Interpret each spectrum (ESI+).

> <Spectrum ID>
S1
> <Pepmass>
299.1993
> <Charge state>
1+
[55.0540] 53 = C4H7+; [67.0546] 35 = C5H7+; [69.0696] 83 = C5H9+
[79.0540] 72 = C6H7+; [81.0693] 35 = C6H9+; [83.0490] 32 = C5H7O+
[91.0537] 30 = C7H7+; [93.0691] 47 = C7H9+; [95.0851] 47 = C7H11+
[105.0699] 100 = C8H9+; [107.0488] 48 = C7H7O+; [107.0850] 57 = C8H11+
[119.0849] 49 = C9H11+; [133.1015] 30 = C10H13+; [143.0849] 49 = C11H11+
[145.1004] 42 = C11H13+; [155.0853] 42 = C12H11+; [159.1160] 33 = C12H15+
[161.0950] 31; [169.1004] 54 = C13H13+; [173.0948] 32
[183.1163] 49 = C14H15+; [185.1321] 67 = C14H17+; [189.0909] 49 = C12H13O2+
[195.1162] 35 = C15H15+; [196.1247] 66 = C15H16+•; [197.1317] 47 = C15H17+
[211.1472] 74 = C16H19+ loss of C4H8O2
END
Composition C20H27O2+; not identified further. Estimated probability 1.00. Retention 359 s.

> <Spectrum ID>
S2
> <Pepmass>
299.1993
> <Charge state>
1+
[55.0542] 56 = C4H7+; [67.0544] 42 = C5H7+; [69.0705] 45 = C5H9+
[77.0388] 34 = C6H5+; [79.0543] 100 = C6H7+; [81.0702] 50 = C6H9+
[93.0698] 59 = C7H9+; [95.0857] 49 = C7H11+; [105.0707] 94 = C8H9+
[107.0488] 62 = C7H7O+; [107.0850] 62 = C8H11+; [119.0852] 39 = C9H11+
[121.1018] 32 = C9H13+; [133.1023] 39; [145.1015] 34 = C11H13+
[155.0858] 45 = C12H11+; [157.1004] 50 = C12H13+; [161.0959] 30 = C11H13O+
[169.1001] 45; [170.1092] 33 = C13H14+•; [171.1169] 27 = C13H15+
[183.1170] 41 = C14H15+; [185.1330] 35 = C14H17+; [189.0917] 48 = C12H13O2+
[195.1164] 44 = C15H15+; [196.1251] 66 = C15H16+•; [211.1488] 56 = C16H19+ loss of C4H8O2
[225.1270] 26 = C16H17O+ loss of C4H10O
END
Composition C20H27O2+; not identified further. Estimated probability 1.00. Retention 360 s.

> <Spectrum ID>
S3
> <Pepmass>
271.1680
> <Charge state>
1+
[55.0530] 19; [79.0534] 26 = C6H7+; [105.0695] 22 = C8H9+
[107.0850] 24 = C8H11+; [115.0532] 17; [127.0542] 16 = C10H7+
[131.0849] 33 = C10H11+; [142.0784] 22 = C11H10+•; [153.0694] 18 = C12H9+
[155.0859] 17 = C12H11+; [156.0941] 53 = C12H12+•; [157.0998] 35
[165.0700] 20; [169.1006] 58 = C13H13+; [170.1099] 56 = C13H14+•
[171.1181] 33; [180.0929] 19 = C14H12+•; [181.1018] 100 = C14H13+ loss of C4H10O2
[182.1105] 37; [183.1164] 36 = C14H15+ loss of C4H8O2; [185.0954] 17 = C13H13O+ loss of C5H10O
[185.1319] 25 = C14H17+ loss of C4H6O2; [195.1168] 64 = C15H15+ loss of C3H8O2; [196.1239] 83 = C15H16+•
[211.1474] 37 = C16H19+ loss of C2H4O2; [223.1118] 16 = C16H15O+ loss of C2H8O; [224.1189] 16 = C16H16O+•
[229.1207] 16
END
Composition C18H23O2+; not identified further. Estimated probability 1.00. Retention 360 s.

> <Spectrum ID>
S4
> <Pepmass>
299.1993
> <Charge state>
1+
[55.0553] 80; [69.0705] 47 = C5H9+; [77.0398] 33
[79.0543] 70 = C6H7+; [81.0705] 100 = C6H9+; [91.0543] 51 = C7H7+
[93.0704] 63 = C7H9+; [105.0700] 100 = C8H9+; [107.0494] 43 = C7H7O+
[119.0857] 75 = C9H11+; [131.0854] 36 = C10H11+; [143.0855] 42 = C11H11+
[145.1009] 37 = C11H13+; [156.0937] 40 = C12H12+•; [159.1173] 49 = C12H15+
[169.1014] 64 = C13H13+; [170.1104] 67; [171.1172] 34 = C13H15+
[173.0965] 45 = C12H13O+; [181.1015] 63 = C14H13+; [182.1094] 35 = C14H14+•
[183.1176] 66 = C14H15+; [185.1328] 36 = C14H17+; [189.0919] 72 = C12H13O2+
[195.1166] 34 = C15H15+; [196.1255] 50 = C15H16+•; [197.1325] 67 = C15H17+
[211.1487] 86 = C16H19+ loss of C4H8O2
END
Composition C20H27O2+; not identified further. Estimated probability 1.00. Retention 361 s.

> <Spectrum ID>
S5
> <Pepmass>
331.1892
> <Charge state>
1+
[55.0542] 27 = C4H7+; [67.0543] 24 = C5H7+; [69.0329] 35 = C4H5O+
[79.0536] 34 = C6H7+; [81.0694] 43 = C6H9+; [83.0491] 25 = C5H7O+
[91.0540] 28 = C7H7+; [93.0696] 44 = C7H9+; [95.0848] 35 = C7H11+
[105.0694] 100 = C8H9+; [107.0849] 45 = C8H11+; [109.0644] 37 = C7H9O+
[109.1002] 27; [119.0852] 47 = C9H11+; [121.0647] 21 = C8H9O+
[121.1009] 44 = C9H13+; [133.1002] 43; [135.0801] 78 = C9H11O+
[137.0954] 27; [143.0838] 35; [145.1004] 30 = C11H13+
[147.0811] 20 = C10H11O+; [159.0793] 21; [161.0957] 25 = C11H13O+
[169.1006] 31 = C13H13+; [171.1158] 24; [173.0951] 26
[175.1107] 21
END
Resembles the [M+H]+ spectrum of Canrenoic acid (CC12CCC(=O)C=C1C=CC1C2CCC2(C)C1CCC2(O)CCC(=O)O, m/z 359.2217); the precursor differs by -C2H4. 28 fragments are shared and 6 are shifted. Formula C20H26O4, [M+H]+. Treat the relationship as a lead only. Retention 364 s.

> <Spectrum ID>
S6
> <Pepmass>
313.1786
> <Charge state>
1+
[55.0540] 60 = C4H7+; [81.0694] 55 = C6H9+; [91.0536] 100 = C7H7+
[95.0853] 61 = C7H11+; [97.0654] 54 = C6H9O+; [105.0692] 66 = C8H9+
[107.0842] 75; [109.0633] 81; [117.0668] 46
[119.0840] 58; [121.1013] 63 = C9H13+; [131.0852] 91 = C10H11+
[135.0800] 72 = C9H11O+; [137.0952] 48 = C9H13O+; [145.1001] 52
[147.0799] 44 = C10H11O+; [155.0851] 45 = C12H11+; [157.1014] 97 = C12H13+
[159.1162] 60 = C12H15+; [169.1005] 68 = C13H13+; [171.1162] 42 = C13H15+
[175.1110] 40 = C12H15O+; [181.0991] 45; [183.0788] 50
[183.1166] 68 = C14H15+; [197.0951] 57; [212.1181] 40
[223.1103] 44
END
Composition C20H25O3+; not identified further. Estimated probability 0.99. Retention 364 s.

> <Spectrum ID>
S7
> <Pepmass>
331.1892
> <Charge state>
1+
[55.0545] 44 = C4H7+; [67.0547] 30 = C5H7+; [69.0335] 62 = C4H5O+
[79.0545] 49 = C6H7+; [81.0701] 69 = C6H9+; [91.0538] 58 = C7H7+
[93.0703] 56 = C7H9+; [95.0856] 47 = C7H11+; [105.0697] 100 = C8H9+
[107.0858] 77 = C8H11+; [109.0648] 39 = C7H9O+; [111.0807] 56
[119.0853] 64 = C9H11+; [121.0638] 32; [131.0845] 30
[133.1006] 27 = C10H13+; [135.0801] 93 = C9H11O+; [137.0953] 29
[143.0844] 43; [145.1005] 37 = C11H13+; [149.0952] 28 = C10H13O+
[159.0800] 24 = C11H11O+; [159.1166] 29 = C12H15+; [171.1168] 25 = C13H15+
[173.0960] 53 = C12H13O+; [173.1314] 28; [183.1158] 25
[187.1116] 30 = C13H15O+
END
Level 3: related to the [M+H]+ ion of 9-hydroxy-1,4a-dimethyl-7-propan-2-yl-2,3,4,9,10,10a-hexahydrophenanthrene-1-carboxylic acid, CC(C)c1ccc2c(c1)C(O)CC1C(C)(C(=O)O)CCCC21C, with +O -H2 (+13.9793 Da). (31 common, 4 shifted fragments) Likely C20H26O4, observed as [M+H]+. Suggests CH2 oxidized to a carbonyl. The formula is firmer than the structure. Retention 365 s.

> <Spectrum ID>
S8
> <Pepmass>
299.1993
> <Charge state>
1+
[55.0544] 35 = C4H7+; [57.0330] 26 = C3H5O+; [67.0543] 24 = C5H7+
[69.0705] 40 = C5H9+; [77.0379] 24 = C6H5+; [79.0535] 33 = C6H7+
[83.0496] 27 = C5H7O+; [93.0694] 46 = C7H9+; [105.0696] 100 = C8H9+
[107.0485] 29 = C7H7O+; [107.0841] 35; [109.1002] 32
[119.0852] 58 = C9H11+; [141.0693] 23 = C11H9+; [142.0780] 38 = C11H10+•
[145.0996] 39; [147.1161] 23 = C11H15+; [157.0995] 36
[169.0997] 67; [173.0940] 21; [181.1019] 30 = C14H13+
[183.1171] 33 = C14H15+; [185.1317] 48 = C14H17+; [189.0892] 24
[195.1174] 23 = C15H15+; [196.1246] 44 = C15H16+•; [211.1486] 54 = C16H19+ loss of C4H8O2
[215.1067] 24 = C14H15O2+ loss of C6H12
END
Composition C20H27O2+; not identified further. Estimated probability 0.98. Retention 365 s.

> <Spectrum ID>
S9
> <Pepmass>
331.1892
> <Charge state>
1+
[55.0540] 51 = C4H7+; [57.0335] 33; [67.0541] 55 = C5H7+
[69.0335] 63 = C4H5O+; [69.0701] 38 = C5H9+; [79.0537] 95 = C6H7+
[81.0702] 93 = C6H9+; [91.0539] 91 = C7H7+; [93.0695] 77 = C7H9+
[95.0851] 43 = C7H11+; [105.0698] 100 = C8H9+; [107.0854] 82 = C8H11+
[109.0641] 69 = C7H9O+; [109.1001] 35; [119.0846] 81 = C9H11+
[121.1008] 46 = C9H13+; [131.0855] 71 = C10H11+; [133.1016] 52 = C10H13+
[135.0802] 87 = C9H11O+; [137.0955] 46; [141.0683] 31
[143.0845] 44; [145.1013] 36 = C11H13+; [147.1163] 38 = C11H15+
[159.1161] 52 = C12H15+; [161.0958] 35 = C11H13O+; [173.0958] 52 = C12H13O+
[175.1110] 39 = C12H15O+
END
Level 3: related to the [M+H]+ ion of 9-hydroxy-1,4a-dimethyl-7-propan-2-yl-2,3,4,9,10,10a-hexahydrophenanthrene-1-carboxylic acid, CC(C)c1ccc2c(c1)C(O)CC1C(C)(C(=O)O)CCCC21C, with +O -H2 (+13.9793 Da). (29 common, 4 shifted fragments) Likely C20H26O4, observed as [M+H]+. The formula is firmer than the structure. Retention 366 s.

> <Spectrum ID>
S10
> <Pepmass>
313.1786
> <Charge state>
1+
[67.0541] 44 = C5H7+; [69.0331] 42 = C4H5O+; [71.0487] 52 = C4H7O+
[81.0694] 99 = C6H9+; [91.0528] 59; [93.0689] 40 = C7H9+
[95.0852] 41 = C7H11+; [105.0693] 61 = C8H9+; [107.0845] 58
[115.0535] 42 = C9H7+; [119.0841] 86; [129.0680] 39
[131.0849] 62 = C10H11+; [143.0851] 100 = C11H11+; [145.1001] 71
[147.0795] 37 = C10H11O+; [156.0923] 51; [157.0991] 35
[159.1157] 48; [169.1015] 48 = C13H13+; [171.1190] 44
[173.0956] 65 = C12H13O+; [185.0958] 62 = C13H13O+; [195.0793] 36
[195.1167] 51 = C15H15+; [197.1308] 42; [223.1118] 48 = C16H15O+ loss of C4H10O2
[227.1418] 59
END
Composition C20H25O3+; not identified further. Estimated probability 0.99. Retention 366 s.

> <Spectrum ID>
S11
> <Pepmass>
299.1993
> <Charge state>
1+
[69.0322] 28; [69.0694] 27 = C5H9+; [79.0533] 29 = C6H7+
[81.0702] 64 = C6H9+; [83.0493] 31 = C5H7O+; [91.0549] 35 = C7H7+
[93.0697] 100 = C7H9+; [95.0851] 49 = C7H11+; [105.0695] 78 = C8H9+
[107.0486] 52 = C7H7O+; [107.0854] 40 = C8H11+; [109.1013] 23 = C8H13+
[119.0849] 46 = C9H11+; [121.0647] 40 = C8H9O+; [133.1005] 94 = C10H13+
[143.0840] 55; [145.1011] 71 = C11H13+; [157.1007] 67 = C12H13+
[159.0802] 45 = C11H11O+; [169.0999] 49; [170.1091] 65 = C13H14+•
[171.1150] 30; [173.0967] 41 = C12H13O+; [185.1325] 42 = C14H17+
[189.0904] 54 = C12H13O2+; [196.1251] 43 = C15H16+•; [197.1320] 50 = C15H17+
[253.1585] 25 = C18H21O+ loss of C2H6O
END
Composition C20H27O2+; not identified further. Estimated probability 0.99. Retention 366 s.

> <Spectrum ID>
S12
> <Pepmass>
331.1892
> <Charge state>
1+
[55.0544] 48 = C4H7+; [67.0545] 39 = C5H7+; [69.0336] 51 = C4H5O+
[69.0700] 29 = C5H9+; [79.0540] 55 = C6H7+; [81.0703] 59 = C6H9+
[91.0539] 46 = C7H7+; [93.0699] 83 = C7H9+; [95.0854] 56 = C7H11+
[105.0703] 74 = C8H9+; [107.0851] 100 = C8H11+; [109.0646] 38 = C7H9O+
[111.0793] 38; [117.0701] 25 = C9H9+; [119.0856] 73 = C9H11+
[121.0653] 36 = C8H9O+; [121.1009] 42 = C9H13+; [131.0855] 26 = C10H11+
[133.1010] 36 = C10H13+; [135.0800] 78 = C9H11O+; [143.0855] 42 = C11H11+
[145.1009] 42 = C11H13+; [147.0799] 39 = C10H11O+; [147.1159] 39
[149.0954] 28 = C10H13O+; [157.1004] 37 = C12H13+; [159.0793] 40
[161.0950] 44
END
C20H27O4+; most likely C20H26O4 as [M+H]+. No structure assigned. Estimated probability 0.83. Retention 367 s.

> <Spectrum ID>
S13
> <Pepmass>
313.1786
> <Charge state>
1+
[55.0549] 74 = C4H7+; [69.0338] 100 = C4H5O+; [81.0689] 41
[91.0538] 45 = C7H7+; [95.0852] 53 = C7H11+; [105.0704] 93 = C8H9+
[107.0849] 79 = C8H11+; [117.0697] 48 = C9H9+; [119.0858] 94 = C9H11+
[128.0616] 44 = C10H8+•; [129.0696] 39 = C10H9+; [131.0840] 65
[133.1006] 39 = C10H13+; [141.0683] 45; [143.0848] 49 = C11H11+
[145.1006] 40 = C11H13+; [155.0854] 50 = C12H11+; [157.1001] 58
[159.1162] 38 = C12H15+; [161.0943] 36; [169.0983] 50
[175.1120] 38 = C12H15O+; [181.0996] 40; [185.0951] 60
[187.1102] 54; [197.1311] 36; [207.1158] 42
[211.1113] 46 = C15H15O+
END
Composition C20H25O3+; not identified further. Estimated probability 1.00. Retention 367 s.
Candidates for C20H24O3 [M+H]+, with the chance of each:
trenbolone acetate, CC(=O)OC1CCC2C3CCC4=CC(=O)CCC4=C3C=CC12C, p=0.16
not listed, p=0.84

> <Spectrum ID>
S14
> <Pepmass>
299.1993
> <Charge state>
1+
[55.0189] 33; [55.0544] 53 = C4H7+; [57.0326] 52 = C3H5O+
[77.0376] 44; [79.0534] 49 = C6H7+; [81.0694] 30 = C6H9+
[83.0494] 36 = C5H7O+; [105.0693] 100 = C8H9+; [107.0488] 60 = C7H7O+
[107.0851] 40 = C8H11+; [117.0698] 28 = C9H9+; [119.0855] 31 = C9H11+
[128.0627] 40 = C10H8+•; [143.0854] 61 = C11H11+; [147.1148] 41
[169.1013] 71 = C13H13+; [173.0952] 83 = C12H13O+; [173.1343] 27
[177.0879] 27; [181.1032] 53; [182.1087] 41 = C14H14+•
[185.1328] 75 = C14H17+; [196.1239] 37 = C15H16+•; [197.1333] 46 = C15H17+
[209.1307] 30; [211.1117] 32 = C15H15O+ loss of C5H12O; [211.1485] 37 = C16H19+ loss of C4H8O2
[215.1044] 46
END
Composition C20H27O2+; not identified further. Estimated probability 0.99. Retention 367 s.

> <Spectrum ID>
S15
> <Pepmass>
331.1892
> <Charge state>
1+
[55.0554] 33; [67.0546] 71 = C5H7+; [69.0335] 68 = C4H5O+
[69.0709] 37; [79.0544] 100 = C6H7+; [81.0700] 82 = C6H9+
[91.0544] 61 = C7H7+; [93.0697] 69 = C7H9+; [95.0862] 55 = C7H11+
[105.0700] 100 = C8H9+; [107.0857] 84 = C8H11+; [109.0640] 62 = C7H9O+
[109.1013] 51 = C8H13+; [111.0804] 36; [119.0853] 44 = C9H11+
[121.0648] 32 = C8H9O+; [121.1003] 71 = C9H13+; [131.0841] 28
[133.1007] 43 = C10H13+; [135.0807] 67 = C9H11O+; [143.0851] 34 = C11H11+
[145.1008] 30 = C11H13+; [149.0956] 37 = C10H13O+; [157.1006] 34 = C12H13+
[161.0974] 46; [175.1113] 27 = C12H15O+; [183.1168] 37 = C14H15+
[225.1290] 43
END
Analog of 9-hydroxy-1,4a-dimethyl-7-propan-2-yl-2,3,4,9,10,10a-hexahydrophenanthrene-1-carboxylic acid (CC(C)c1ccc2c(c1)C(O)CC1C(C)(C(=O)O)CCCC21C); mass difference +13.9793, +O -H2. (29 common, 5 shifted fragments) Likely C20H26O4, observed as [M+H]+. Probably CH2 oxidized to a carbonyl; the site is not known. The scaffold is a hypothesis. Retention 370 s.

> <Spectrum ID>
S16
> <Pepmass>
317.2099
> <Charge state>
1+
[55.0550] 67 = C4H7+; [57.0336] 37 = C3H5O+; [67.0533] 24 = C5H7+
[69.0344] 29 = C4H5O+; [69.0694] 59 = C5H9+; [79.0542] 75 = C6H7+
[81.0701] 100 = C6H9+; [83.0504] 46; [95.0850] 34 = C7H11+
[107.0497] 29 = C7H7O+; [107.0854] 64 = C8H11+; [117.0708] 34 = C9H9+
[119.0863] 63 = C9H11+; [123.0796] 24 = C8H11O+; [129.0708] 39 = C10H9+
[145.1008] 31 = C11H13+; [147.1149] 29; [155.0854] 25 = C12H11+
[157.0994] 31; [168.0931] 54 = C13H12+•; [171.1167] 29 = C13H15+
[175.1119] 36 = C12H15O+; [183.1174] 52 = C14H15+; [187.1106] 32
[197.1322] 34 = C15H17+; [203.0701] 25 = C12H11O3+; [215.1440] 28 = C15H19O+
[221.1324] 33 = C17H17+ loss of C3H12O3
END
C20H29O3+; most likely C20H28O3 as [M+H]+. No structure assigned. Estimated probability 0.92. Retention 370 s.

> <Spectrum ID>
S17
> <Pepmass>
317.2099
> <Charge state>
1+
[55.0552] 51 = C4H7+; [57.0331] 56 = C3H5O+; [69.0333] 32 = C4H5O+
[69.0703] 53 = C5H9+; [79.0546] 60 = C6H7+; [81.0695] 65 = C6H9+
[83.0499] 30 = C5H7O+; [91.0536] 49 = C7H7+; [93.0707] 41 = C7H9+
[95.0846] 33 = C7H11+; [105.0694] 31 = C8H9+; [107.0489] 50 = C7H7O+
[107.0850] 67 = C8H11+; [119.0865] 30 = C9H11+; [121.0657] 35 = C8H9O+
[121.0998] 33; [123.1176] 33 = C9H15+; [133.1013] 42 = C10H13+
[143.0849] 37 = C11H11+; [147.1170] 49 = C11H15+; [157.1008] 33 = C12H13+
[171.1160] 33 = C13H15+; [175.1126] 100 = C12H15O+; [183.1164] 50 = C14H15+
[193.1021] 36; [201.1278] 42 = C14H17O+; [205.1014] 31
[223.1476] 41 = C17H19+ loss of C3H10O3
END
C20H29O3+; most likely C20H28O3 as [M+H]+. No structure assigned. Estimated probability 0.85. Retention 372 s.
Candidates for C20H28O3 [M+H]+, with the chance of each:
hydroxyretinoate, CC(C=CC1=C(C)C(O)CCC1(C)C)=CC=CC(C)=CC(=O)O, p=0.39
C=CC1(C)CC2CCC3C(C)(C(=O)O)CCCC3(C)C2=CC1=O, p=0.03
not listed, p=0.58

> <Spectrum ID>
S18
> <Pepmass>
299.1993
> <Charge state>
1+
[55.0541] 43 = C4H7+; [57.0338] 62 = C3H5O+; [67.0550] 50 = C5H7+
[69.0705] 52 = C5H9+; [79.0546] 71 = C6H7+; [91.0540] 47 = C7H7+
[93.0702] 83 = C7H9+; [105.0710] 60; [107.0494] 44 = C7H7O+
[107.0844] 60; [119.0854] 54 = C9H11+; [123.0791] 40
[129.0704] 63 = C10H9+; [133.1001] 64; [143.0843] 61
[145.1014] 40 = C11H13+; [147.1169] 100 = C11H15+; [157.1003] 50 = C12H13+
[159.0800] 38 = C11H11O+; [169.1009] 58 = C13H13+; [173.0971] 44 = C12H13O+
[175.1108] 47; [181.1032] 85; [183.1169] 57 = C14H15+
[195.1150] 39; [196.1255] 58 = C15H16+•; [211.1489] 46 = C16H19+ loss of C4H8O2
[253.1575] 37
END
Composition C20H27O2+; not identified further. Estimated probability 1.00. Retention 373 s.

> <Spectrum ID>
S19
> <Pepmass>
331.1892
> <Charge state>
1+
[69.0335] 51 = C4H5O+; [71.0487] 55; [79.0536] 28 = C6H7+
[91.0534] 29 = C7H7+; [93.0702] 100 = C7H9+; [95.0847] 30 = C7H11+
[105.0703] 42 = C8H9+; [107.0856] 60 = C8H11+; [109.0649] 51 = C7H9O+
[109.1009] 32 = C8H13+; [119.0848] 37 = C9H11+; [121.1015] 48 = C9H13+
[133.1013] 55 = C10H13+; [135.0802] 44 = C9H11O+; [143.0860] 33 = C11H11+
[149.0956] 66 = C10H13O+; [159.0802] 66 = C11H11O+; [159.1159] 27
[161.0956] 28 = C11H13O+; [169.1021] 37 = C13H13+; [171.1155] 28
[173.0957] 37 = C12H13O+; [175.0731] 33; [181.1008] 36
[183.1164] 39 = C14H15+; [211.1104] 37; [211.1463] 27
[225.1271] 32
END
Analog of 9-hydroxy-1,4a-dimethyl-7-propan-2-yl-2,3,4,9,10,10a-hexahydrophenanthrene-1-carboxylic acid (CC(C)c1ccc2c(c1)C(O)CC1C(C)(C(=O)O)CCCC21C); mass difference +13.9793, +O -H2. 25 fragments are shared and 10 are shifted. So [M+H]+ of C20H26O4. The formula is firmer than the structure. Retention 373 s.

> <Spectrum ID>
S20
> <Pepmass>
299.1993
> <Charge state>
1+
[55.0534] 43 = C4H7+; [57.0336] 52 = C3H5O+; [57.0706] 31 = C4H9+
[67.0545] 57 = C5H7+; [69.0693] 38 = C5H9+; [79.0536] 44 = C6H7+
[81.0698] 32 = C6H9+; [91.0543] 44 = C7H7+; [105.0693] 100 = C8H9+
[107.0489] 58 = C7H7O+; [107.0855] 82 = C8H11+; [119.0848] 52 = C9H11+
[121.0644] 42 = C8H9O+; [133.1000] 47; [143.0851] 27 = C11H11+
[145.1016] 31 = C11H13+; [147.1171] 80 = C11H15+; [153.0682] 27
[155.0846] 38; [157.0997] 54; [160.0877] 28 = C11H12O+•
[170.1097] 35 = C13H14+•; [181.1028] 29; [183.1166] 45 = C14H15+
[187.1118] 54 = C13H15O+; [189.0895] 32; [195.1172] 27 = C15H15+
[196.1243] 45 = C15H16+•
END
Composition C20H27O2+; not identified further. Estimated probability 0.95. Retention 374 s.

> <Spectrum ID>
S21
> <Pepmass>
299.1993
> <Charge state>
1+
[57.0328] 32 = C3H5O+; [57.0690] 38 = C4H9+; [67.0546] 34 = C5H7+
[71.0498] 29 = C4H7O+; [79.0536] 79 = C6H7+; [81.0709] 50
[83.0483] 68 = C5H7O+; [93.0700] 53 = C7H9+; [94.0761] 38
[105.0699] 78 = C8H9+; [107.0485] 28 = C7H7O+; [107.0862] 100 = C8H11+
[109.0273] 28; [119.0855] 58 = C9H11+; [147.1169] 61 = C11H15+
[149.0947] 36; [159.1161] 49 = C12H15+; [168.0933] 32 = C13H12+•
[169.0986] 53; [170.1084] 47 = C13H14+•; [171.0783] 38
[185.1321] 28 = C14H17+; [198.1407] 61 = C15H18+•; [200.1227] 30
[201.0885] 28; [209.1332] 27 = C16H17+ loss of C4H10O2; [211.1489] 55 = C16H19+ loss of C4H8O2
[213.1637] 34 = C16H21+ loss of C4H6O2
END
Composition C20H27O2+; not identified further. Estimated probability 0.99. Retention 375 s.

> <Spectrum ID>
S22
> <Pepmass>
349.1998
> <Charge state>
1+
[55.0546] 32 = C4H7+; [57.0331] 31 = C3H5O+; [57.0704] 33 = C4H9+
[67.0537] 38 = C5H7+; [69.0327] 42 = C4H5O+; [79.0538] 34 = C6H7+
[81.0710] 33; [83.0132] 57 = C4H3O2+; [91.0531] 31
[93.0702] 40 = C7H9+; [95.0856] 44 = C7H11+; [107.0848] 82 = C8H11+
[109.0643] 36 = C7H9O+; [109.1007] 100 = C8H13+; [117.0684] 45
[119.0856] 98 = C9H11+; [121.0654] 52 = C8H9O+; [121.1008] 76 = C9H13+
[123.0446] 46 = C7H7O2+; [131.0851] 33 = C10H11+; [133.1001] 46
[135.1176] 35 = C10H15+; [145.0987] 35; [159.0802] 38 = C11H11O+
[179.0848] 31 = C14H11+; [187.0752] 42 = C12H11O2+; [189.1277] 53 = C13H17O+
[211.1477] 31 = C16H19+
END
C20H29O5+; most likely C20H28O5 as [M+H]+. No structure assigned. Estimated probability 0.93. Retention 378 s.

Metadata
Species: Sandwithia guyanensis
Instrument: 6520 Quadrupole Time-of-Flight LC/MS
Preparation in this study: Bark extract fractionated chromatographically; fractions analysed by LC-MS/MS in positive mode on an Agilent 6520 QTOF.
Material: bark
Fraction: F14
Study: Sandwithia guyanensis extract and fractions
